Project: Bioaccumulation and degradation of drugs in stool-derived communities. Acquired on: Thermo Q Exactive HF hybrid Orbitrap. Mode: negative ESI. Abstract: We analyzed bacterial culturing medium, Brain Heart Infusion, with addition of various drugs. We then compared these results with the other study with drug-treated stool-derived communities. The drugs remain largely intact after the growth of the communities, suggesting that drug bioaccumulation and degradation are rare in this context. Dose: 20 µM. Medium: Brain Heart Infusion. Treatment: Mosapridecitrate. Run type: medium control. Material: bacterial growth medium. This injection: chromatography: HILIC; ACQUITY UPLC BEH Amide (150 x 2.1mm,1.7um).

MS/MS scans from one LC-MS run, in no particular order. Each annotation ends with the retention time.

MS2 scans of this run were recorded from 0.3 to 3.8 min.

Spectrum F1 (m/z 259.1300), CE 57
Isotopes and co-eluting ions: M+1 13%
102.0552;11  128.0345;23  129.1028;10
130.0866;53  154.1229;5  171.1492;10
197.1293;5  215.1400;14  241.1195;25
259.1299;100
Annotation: Composition C11H19N2O5-; not identified further. Class: Carboxylic acids and derivatives. Estimated probability 1.00. Eluted at 2.6 min.
Assigned peaks: 259.1299: precursor; 241.1195: C11H17N2O4- (loss of H2O); 215.1400: C10H19N2O3- (loss of CO2); 197.1293: C10H17N2O2- (loss of CH2O3); 171.1492: C9H19N2O- (loss of C2O4); 154.1229: C9H16NO-; 130.0866: C6H12NO2-; 129.1028: C6H13N2O-; 128.0345: C5H6NO3-; 102.0552: C4H8NO2-

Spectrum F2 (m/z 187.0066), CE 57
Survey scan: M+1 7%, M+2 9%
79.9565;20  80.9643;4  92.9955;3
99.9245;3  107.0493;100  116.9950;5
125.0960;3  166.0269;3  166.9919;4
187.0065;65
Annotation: [M-H]-, C7H8O4S, Cc1ccc(OS(=O)(=O)O)cc1, p-Cresol sulfate [level 2] Stereochemistry is not determined. Eluted at 0.4 min.
Assigned peaks: 187.0065: precursor; 107.0493: C7H7O- (loss of SO3); 80.9643: HO3S-

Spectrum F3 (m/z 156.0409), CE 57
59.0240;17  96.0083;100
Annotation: Ion C5H6N3O3-, likely [M-H]- of C5H7N3O3; structure open. Estimated probability 0.94. Eluted at 1.4 min.
Assigned peaks: 96.0083: C4H2NO2- (loss of CH4N2O)

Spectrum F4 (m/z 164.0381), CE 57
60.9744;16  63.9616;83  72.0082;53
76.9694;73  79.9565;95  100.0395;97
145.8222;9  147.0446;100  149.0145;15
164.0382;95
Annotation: Formula only (level 4): C5H11NO3S, [M-H]-. Eluted at 2.8 min.
Assigned peaks: 164.0382: precursor; 100.0395: C4H6NO2- (loss of CH4OS); 76.9694: CHO2S- (loss of C4H9NO); 72.0082: C2H2NO2- (loss of C3H8OS); 60.9744: CHOS-

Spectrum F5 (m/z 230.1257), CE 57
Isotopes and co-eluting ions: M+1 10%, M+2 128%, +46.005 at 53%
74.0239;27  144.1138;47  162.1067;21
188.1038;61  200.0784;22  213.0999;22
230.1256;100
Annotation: Composition C8H16N5O3-; not identified further. Class: Carboxylic acids and derivatives. Estimated probability 1.00. Eluted at 3.0 min.
Assigned peaks: 230.1256: precursor; 213.0999: C8H13N4O3- (loss of NH3); 200.0784: C6H10N5O3- (loss of C2H6); 188.1038: C7H14N3O3- (loss of CH2N2); 144.1138: C6H14N3O- (loss of C2H2N2O2); 74.0239: C2H4NO2-

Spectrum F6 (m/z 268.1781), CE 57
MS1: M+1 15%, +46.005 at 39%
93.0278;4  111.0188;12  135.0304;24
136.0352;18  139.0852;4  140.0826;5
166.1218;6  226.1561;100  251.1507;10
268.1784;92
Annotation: Ion formula probably C12H22N5O2-. Class: Carboxylic acids and derivatives. Estimated probability 0.83. Eluted at 2.1 min.
Assigned peaks: 268.1784: precursor; 251.1507: C12H19N4O2- (loss of NH3); 226.1561: C11H20N3O2- (loss of CH2N2); 166.1218: C10H16NO-; 140.0826: C6H10N3O-; 135.0304: C5H3N4O-; 111.0188: C4H3N2O2-

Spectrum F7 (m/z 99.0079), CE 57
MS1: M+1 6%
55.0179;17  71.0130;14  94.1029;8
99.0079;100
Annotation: Ion C4H3O3-, likely [M-H]- of C4H4O3; structure open. Estimated probability 0.96. Eluted at 1.0 min.
Structure candidates for C4H4O3 [M-H]-, most likely first: Succinic anhydride, O=C1CCC(=O)O1 37%; 2-hydroxybuta-2,3-dienoic acid, C=C=C(O)C(=O)O 14%; 4-oxobut-3-enoic acid, O=C=CCC(=O)O 6%; none of these 43%
Assigned peaks: 99.0079: precursor; 71.0130: C3H3O2- (loss of CO); 55.0179: C3H3O- (loss of CO2)

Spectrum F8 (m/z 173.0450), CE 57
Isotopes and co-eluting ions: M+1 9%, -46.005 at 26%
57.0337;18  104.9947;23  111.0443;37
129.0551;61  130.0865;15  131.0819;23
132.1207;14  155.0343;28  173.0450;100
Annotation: Composition C7H9O5-; not identified further. Estimated probability 1.00. Eluted at 0.9 min.
Assigned peaks: 173.0450: precursor; 155.0343: C7H7O4- (loss of H2O); 129.0551: C6H9O3- (loss of CO2); 111.0443: C6H7O2- (loss of CH2O3); 57.0337: C3H5O-

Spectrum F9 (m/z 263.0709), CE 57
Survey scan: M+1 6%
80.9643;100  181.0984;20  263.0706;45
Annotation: Ion C9H15N2O5S-, likely [M-H]- of C9H16N2O5S; structure open. Estimated probability 0.99. Eluted at 1.5 min.
Assigned peaks: 263.0706: precursor; 181.0984: C9H13N2O2- (loss of H2O3S); 80.9643: HO3S-

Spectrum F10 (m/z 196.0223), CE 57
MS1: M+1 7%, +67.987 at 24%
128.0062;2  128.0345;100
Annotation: Composition C6H7NNaO5-; not identified further. Another ion of the same compound would help confirm this. Estimated probability 0.97. Eluted at 2.5 min.
Assigned peaks: 128.0345: C5H6NO3- (loss of CHNaO2)
